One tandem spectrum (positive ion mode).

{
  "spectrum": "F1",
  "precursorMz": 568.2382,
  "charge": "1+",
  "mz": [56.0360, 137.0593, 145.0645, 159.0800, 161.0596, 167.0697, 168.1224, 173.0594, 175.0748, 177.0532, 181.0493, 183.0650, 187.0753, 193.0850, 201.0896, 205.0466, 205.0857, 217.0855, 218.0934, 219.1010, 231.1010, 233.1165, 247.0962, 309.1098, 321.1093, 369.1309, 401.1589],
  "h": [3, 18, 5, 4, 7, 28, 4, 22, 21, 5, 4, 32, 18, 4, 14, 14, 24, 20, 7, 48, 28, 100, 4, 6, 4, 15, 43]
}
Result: C27H38NO12+; most likely C27H34O12 as [M+NH4]+. No structure assigned. (p = 0.97). Observed at 9.0 min.
Assigned peaks: m/z 137.0593 C8H9O2+; m/z 145.0645 C10H9O+; m/z 161.0596 C10H9O2+; m/z 167.0697 C9H11O3+; m/z 173.0594 C11H9O2+; m/z 175.0748 C11H11O2+; m/z 181.0493 C9H9O4+; m/z 183.0650 C9H11O4+; m/z 187.0753 C12H11O2+; m/z 201.0896 C13H13O2+; m/z 205.0857 C12H13O3+; m/z 217.0855 C13H13O3+; m/z 219.1010 C13H15O3+; m/z 231.1010 C14H15O3+; m/z 233.1165 C14H17O3+; m/z 247.0962 C14H15O4+; m/z 401.1589 C22H25O7+

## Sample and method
Organisms in the study include: Bacteria, Fungi
Acquired on: Q Exactive Plus
Study design: Thirty wood species were naturally inoculated, wetted and held at high humidity to study how wood extractive chemistry relates to microbial growth. Wood shavings and surface swab extracts were profiled by reverse phase LC-MS/MS.
Preparation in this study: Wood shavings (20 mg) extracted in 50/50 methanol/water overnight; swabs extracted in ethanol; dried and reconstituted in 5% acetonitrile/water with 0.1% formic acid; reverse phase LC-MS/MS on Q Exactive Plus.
Method: reverse phase LC-MS/MS, Q Exactive Plus
Extract: 50% methanol soak
Material: wood shavings extract
Study: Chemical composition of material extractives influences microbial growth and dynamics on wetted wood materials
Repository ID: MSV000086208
